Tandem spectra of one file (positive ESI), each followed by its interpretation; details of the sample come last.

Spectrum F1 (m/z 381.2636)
Tall (>50%) at m/z 79.0545 [C6H7+], 81.0701 [C6H9+], 91.0543 [C7H7+], 93.0700 [C7H9+], 105.0700 [C8H9+], 107.0856 [C8H11+], 117.0700 [C9H9+], 119.0856 [C9H11+], 121.1012 [C9H13+], 123.0805 [C8H11O+], 131.0856 [C10H11+], 133.1013 [C10H13+], 137.0962 [C9H13O+], 145.1013 [C11H13+], 149.0962 [C10H13O+], 157.1013 [C12H13+], 161.0962 [C11H13O+].
Medium (15-50%) at m/z 95.0856 [C7H11+], 109.0649 [C7H9O+], 129.0699 [C10H9+], 135.0805 [C9H11O+], 139.1118 [C9H15O+], 143.0856 [C11H11+], 147.1169 [C11H15+], 155.0856 [C12H11+], 159.1170 [C12H15+], 169.1012 [C13H13+], 171.1168 [C13H15+], 173.1326 [C13H17+], 175.1120, 183.1169 [C14H15+], 185.1326 [C14H17+], 197.1327, 201.1275, 281.1902, 299.2005.
Call: Level 3: related to the [M+H]+ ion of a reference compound, CC1C2=CC(=O)OC2(O)CC2C1C(O)CC1C(C)(CO)CCCC21C, with +C2H6 (+30.0470 Da). Likely C22H36O5, observed as [M+H]+. Treat the relationship as a lead only. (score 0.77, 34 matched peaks). Retention 9.7 min.

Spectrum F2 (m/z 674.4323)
Tall (>50%) at m/z 117.0547 [C5H9O3+], 139.1119 [C9H15O+], 171.1381 [C10H19O2+].
Medium (15-50%) at m/z 81.0701 [C6H9+], 89.0599 [C4H9O2+], 121.1013 [C9H13+], 133.0860 [C6H13O3+], 183.1382 [C11H19O2+].
Short (<15%) at m/z 79.0545 [C6H7+], 83.0494, 86.0967, 87.0442 [C4H7O2+], 91.0543, 93.0701 [C7H9+], 95.0491, 95.0856 [C7H11+], 97.0649 [C6H9O+], 97.1013 [C7H13+], 99.0443, 104.1070, 105.0699, 107.0858, 111.1170 [C8H15+], 115.0755, 117.0911, 119.0858, 121.0651, 131.0858, 135.0805, 161.0812 [C7H13O4+], 177.1123, 184.0735 [C9H12O4+•], 269.1277, 270.1338, 592.3845, 674.4246.
Call: Likely formula C31H60O14 ([M+NH4]+, ion C31H64NO14+). Retention 9.5 min.

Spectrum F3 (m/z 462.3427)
Tall (>50%) at m/z 104.1071 [C5H14NO+], 462.3430 [C24H48NO7+ precursor].
Medium (15-50%) at m/z 132.1020 [C6H14NO2+].
Short (<15%) at m/z 81.0701, 86.0966, 93.0700, 95.0857, 97.0649, 101.0600, 105.0699, 107.0855, 109.0649, 109.1011, 119.0857, 121.1012, 131.0857, 133.1012, 135.0807, 145.1014, 149.0962.
Call: The ion is C24H48NO7+. Retention 9.6 min.

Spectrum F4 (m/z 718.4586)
Tall (>50%) at m/z 117.0547 [C5H9O3+], 139.1118 [C9H15O+], 171.1381 [C10H19O2+].
Medium (15-50%) at m/z 89.0598 [C4H9O2+], 121.1013 [C9H13+], 133.0860 [C6H13O3+], 183.1381 [C11H19O2+].
Short (<15%) at m/z 79.0545, 81.0701 [C6H9+], 83.0494, 87.0442, 91.0544, 93.0700 [C7H9+], 95.0494, 95.0856 [C7H11+], 97.0649 [C6H9O+], 97.1013 [C7H13+], 99.0442, 111.1169 [C8H15+], 115.0755, 117.0910, 131.0706, 145.1014, 147.1168, 158.0814, 161.0810 [C7H13O4+], 177.1124, 531.3049, 718.4618 [C33H68NO15+ precursor].
Call: Likely formula C33H64O15 ([M+NH4]+, ion C33H68NO15+). Class: Carboxylic acids and derivatives. Retention 9.5 min.

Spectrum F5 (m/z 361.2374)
Tall (>50%) at m/z 81.0701 [C6H9+], 91.0543 [C7H7+], 93.0700 [C7H9+], 95.0856 [C7H11+], 105.0700 [C8H9+], 119.0856 [C9H11+], 123.0805 [C8H11O+], 133.1012 [C10H13+], 137.0962 [C9H13O+], 143.0857 [C11H11+], 149.0962 [C10H13O+], 153.0911 [C9H13O2+], 157.1013 [C12H13+], 161.0961 [C11H13O+], 175.1118 [C12H15O+], 213.1275 [C15H17O+], 279.1745.
Medium (15-50%) at m/z 79.0544 [C6H7+], 97.0649 [C6H9O+], 107.0493 [C7H7O+], 107.0856 [C8H11+], 109.0649 [C7H9O+], 117.0699 [C9H9+], 121.0649 [C8H9O+], 131.0856 [C10H11+], 135.0805 [C9H11O+], 145.1012 [C11H13+], 147.0805 [C10H11O+], 169.1012 [C13H13+], 171.1169 [C13H15+], 183.1167 [C14H15+], 187.1118 [C13H15O+], 195.1169, 261.1647, 297.1847, 361.2385 [C22H33O4+ precursor].
Call: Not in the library, but it fragments like 4-Androsten-11beta-ol-3,17-dione (CC12CC(O)C3C(CCC4=CC(=O)CCC43C)C1CCC2=O) offset by +58.0419 = +C3H6O. That gives C22H32O4 ([M+H]+). The link is tentative. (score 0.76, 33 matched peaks). Retention 9.8 min.

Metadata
Source given for the study: Ocean Environmental Samples
Mass spectrometer: Q Exactive
Method: Q Exactive
Project: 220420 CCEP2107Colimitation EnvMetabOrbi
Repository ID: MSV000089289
